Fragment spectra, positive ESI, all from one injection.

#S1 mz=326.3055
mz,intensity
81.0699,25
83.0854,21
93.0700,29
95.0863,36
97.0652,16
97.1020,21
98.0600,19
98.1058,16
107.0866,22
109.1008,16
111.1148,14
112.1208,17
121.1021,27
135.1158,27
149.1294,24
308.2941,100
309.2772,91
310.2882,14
Composition C20H40NO2+; not identified further. It comes off at 7.7 min.
Peaks: 309.2772 C20H37O2+ (NH3 lost); 308.2941 C20H38NO+ (H2O lost); 135.1158 C10H15+ (C10H25NO2 lost); 109.1008 C8H13+; 98.0600 C5H8NO+; 97.1020 C7H13+; 97.0652 C6H9O+; 95.0863 C7H11+; 93.0700 C7H9+; 83.0854 C6H11+; 81.0699 C6H9+

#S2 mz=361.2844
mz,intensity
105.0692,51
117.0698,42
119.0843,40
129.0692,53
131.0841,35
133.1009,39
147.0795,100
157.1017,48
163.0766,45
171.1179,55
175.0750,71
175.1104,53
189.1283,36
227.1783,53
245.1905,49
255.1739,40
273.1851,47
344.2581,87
Composition C22H37N2O2+; not identified further. It comes off at 4.9 min.
Peaks: 344.2581 C22H34NO2+ (NH3 lost); 273.1851 C18H25O2+ (C4H12N2 lost); 245.1905 C17H25O+ (C5H12N2O lost); 227.1783 C17H23+ (C5H14N2O2 lost); 175.0750 C11H11O2+ (C11H26N2 lost); 157.1017 C12H13+; 147.0795 C10H11O+; 133.1009 C10H13+; 129.0692 C10H9+; 117.0698 C9H9+; 105.0692 C8H9+

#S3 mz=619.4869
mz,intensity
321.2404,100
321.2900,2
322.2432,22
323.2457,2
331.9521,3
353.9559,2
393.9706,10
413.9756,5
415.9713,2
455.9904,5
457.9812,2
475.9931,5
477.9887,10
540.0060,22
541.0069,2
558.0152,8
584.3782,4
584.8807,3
Composition C36H68NaO6+; not identified further. It comes off at 7.4 min.
Peaks: 321.2404 C18H34NaO3+

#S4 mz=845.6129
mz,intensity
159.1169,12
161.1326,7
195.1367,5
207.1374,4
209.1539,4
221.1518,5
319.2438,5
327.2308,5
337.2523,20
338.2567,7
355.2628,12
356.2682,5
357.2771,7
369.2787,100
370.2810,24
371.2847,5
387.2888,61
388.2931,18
Composition C50H85O10+; not identified further. It comes off at 5.6 min.
Peaks: 387.2888 C25H39O3+; 369.2787 C25H37O2+; 357.2771 C24H37O2+; 355.2628 C24H35O2+; 337.2523 C24H33O+; 327.2308 C22H31O2+; 209.1539 C13H21O2+; 161.1326 C12H17+; 159.1169 C12H15+
Structure candidates for C25H42O5 [2M+H]+, most likely first: 0.30 Cholic Acid, Methyl Ester, COC(=O)CCC(C)C1CCC2C3C(O)CC4CC(O)CCC4(C)C3CC(O)C12C; 0.04 COC(=O)CCC(C)C1CC(O)C2C3C(O)CC4CC(O)CCC4(C)C3CCC12C; 0.03 COC(=O)CCC(C)C1CCC2C3CCC4(O)CC(O)CCC4(C)C3CC(O)C12C; 0.63 none of these

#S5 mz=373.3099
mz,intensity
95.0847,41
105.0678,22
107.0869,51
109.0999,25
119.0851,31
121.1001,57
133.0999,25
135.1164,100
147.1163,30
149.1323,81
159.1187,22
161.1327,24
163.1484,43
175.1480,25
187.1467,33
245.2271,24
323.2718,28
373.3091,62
Composition C25H41O2+; not identified further. Class: Steroids and steroid derivatives. It comes off at 8.1 min.
Peaks: 373.3091 C25H41O2+ precursor; 323.2718 C24H35+ (CH6O2 lost); 245.2271 C18H29+ (C7H12O2 lost); 175.1480 C13H19+ (C12H22O2 lost); 163.1484 C12H19+; 161.1327 C12H17+; 149.1323 C11H17+; 147.1163 C11H15+; 135.1164 C10H15+; 121.1001 C9H13+; 119.0851 C9H11+; 95.0847 C7H11+
Structure candidates, most likely first: 0.38 COC(=O)CCC(C)C1CCC2C3CCC4CC(O)CCC4(C)C3CCC12C as [M+H-H2O]+; 0.07 COC(=O)CCC(C)C1CCC2C3CCC4CCCCC4(C)C3=CCC12C as [M+H]+; 0.03 COC(=O)CCC(C)C1CCC2C3CCC4CCC(O)CC4(C)C3CCC12C as [M+H-H2O]+; 0.03 CC(CCC(=O)OCO)C1CCC2C3CCC4CCCCC4(C)C3CCC12C as [M+H-H2O]+; 0.03 COC(=O)CCC(C)C1CCC2C3CCC4(O)CCCCC4(C)C3CCC12C as [M+H-H2O]+; 0.46 none of these

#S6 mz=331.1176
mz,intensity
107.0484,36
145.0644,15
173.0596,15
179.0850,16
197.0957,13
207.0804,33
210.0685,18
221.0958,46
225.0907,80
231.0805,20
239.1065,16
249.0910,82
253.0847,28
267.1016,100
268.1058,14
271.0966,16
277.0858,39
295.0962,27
Ion C18H19O6+, likely [M+H]+ of C18H18O6; structure open. It comes off at 3.7 min.
Peaks: 295.0962 C18H15O4+ (2 H2O lost); 277.0858 C18H13O3+ (3 H2O lost); 271.0966 C16H15O4+ (C2H4O2 lost); 267.1016 C17H15O3+ (CH2O2 + H2O lost); 253.0847 C16H13O3+ (C2H6O3 lost); 249.0910 C17H13O2+ (CH6O4 lost); 239.1065 C16H15O2+ (C2H4O4 lost); 231.0805 C17H11O+ (CH8O5 lost); 225.0907 C15H13O2+ (C3H6O4 lost); 221.0958 C16H13O+ (C2H6O5 lost); 207.0804 C15H11O+ (C3H8O5 lost); 197.0957 C14H13O+ (C4H6O5 lost); 179.0850 C14H11+ (C4H8O6 lost); 173.0596 C11H9O2+ (C7H10O4 lost); 145.0644 C10H9O+ (C8H10O5 lost); 107.0484 C7H7O+

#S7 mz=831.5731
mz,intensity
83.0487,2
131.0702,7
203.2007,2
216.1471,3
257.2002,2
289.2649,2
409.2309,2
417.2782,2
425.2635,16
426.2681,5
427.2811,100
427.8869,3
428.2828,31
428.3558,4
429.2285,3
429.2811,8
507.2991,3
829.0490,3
Composition C50H80NaO8+; not identified further. It comes off at 6.5 min.
Peaks: 429.2811 C21H42NaO7+; 427.2811 C25H40NaO4+; 131.0702 C6H11O3+

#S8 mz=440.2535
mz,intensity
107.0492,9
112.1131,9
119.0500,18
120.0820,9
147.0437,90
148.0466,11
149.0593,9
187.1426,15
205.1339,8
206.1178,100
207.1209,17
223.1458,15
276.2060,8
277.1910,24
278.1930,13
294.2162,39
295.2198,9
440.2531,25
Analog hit: Dicoumaroyl Spermidine | O=C(C=Cc1ccc(O)cc1)NCCCCNCCCNC(=O)C=Cc1ccc(O)cc1 | [M+H]+ | delta +2.0157 | +H2. Formula C25H33N3O4, [M+H]+. The link is tentative. It comes off at 3.2 min.
Peaks: 440.2531 C25H34N3O4+ precursor; 294.2162 C16H28N3O2+ (C9H6O2 lost); 277.1910 C16H25N2O2+ (C9H9NO2 lost); 276.2060 C16H26N3O+ (C9H8O3 lost); 206.1178 C12H16NO2+; 205.1339 C12H17N2O+; 149.0593 C9H9O2+; 147.0437 C9H7O2+; 119.0500 C8H7O+

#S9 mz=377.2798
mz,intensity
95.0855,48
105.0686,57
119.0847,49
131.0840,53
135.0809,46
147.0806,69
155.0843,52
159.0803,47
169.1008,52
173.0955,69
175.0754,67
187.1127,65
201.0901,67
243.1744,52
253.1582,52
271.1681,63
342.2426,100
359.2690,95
Best ion formula, uncertain: C22H37N2O3+. It comes off at 4.6 min.
Peaks: 359.2690 C22H35N2O2+ (H2O lost); 342.2426 C22H32NO2+ (H2O + NH3 lost); 243.1744 C17H23O+ (C5H14N2O2 lost); 201.0901 C13H13O2+ (C9H24N2O lost); 175.0754 C11H11O2+; 173.0955 C12H13O+; 169.1008 C13H13+; 159.0803 C11H11O+; 147.0806 C10H11O+; 135.0809 C9H11O+; 119.0847 C9H11+; 95.0855 C7H11+

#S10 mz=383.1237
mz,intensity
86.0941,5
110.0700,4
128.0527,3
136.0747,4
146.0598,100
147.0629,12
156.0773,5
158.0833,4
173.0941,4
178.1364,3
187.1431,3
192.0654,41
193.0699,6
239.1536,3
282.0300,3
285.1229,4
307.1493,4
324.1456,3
Composition C20H19N2O6+; not identified further. It comes off at 2.5 min.
Peaks: 192.0654 C10H10NO3+ (C10H9NO3 lost); 146.0598 C9H8NO+; 136.0747 C8H10NO+
Structure candidates for C10H9NO3 [2M+H]+, most likely first: 0.30 5-hydroxyindole-3-acetic acid, O=C(O)Cc1c[nH]c2ccc(O)cc12; 0.12 (2-oxo-2,3-dihydro-1H-indol-3-yl)acetic acid, O=C(O)CC1C(O)=Nc2ccccc21; 0.58 none of these

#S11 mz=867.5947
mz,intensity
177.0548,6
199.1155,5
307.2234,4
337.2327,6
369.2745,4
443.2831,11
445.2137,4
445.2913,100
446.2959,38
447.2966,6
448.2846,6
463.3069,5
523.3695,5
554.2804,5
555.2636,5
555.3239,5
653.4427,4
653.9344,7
Composition C50H84NaO10+; not identified further. It comes off at 5.6 min.
Peaks: 463.3069 C27H43O6+; 445.2913 C25H42NaO5+; 443.2831 C20H43O10+; 369.2745 C23H38NaO2+; 177.0548 C10H9O3+

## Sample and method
Source: Mus musculus
Instrument: maXis
Treatment stage: Post-treatment
Method: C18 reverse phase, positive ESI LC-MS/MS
Time: day after treatment: d12
Material: feces
Treatment: drinking water only (control)
MassIVE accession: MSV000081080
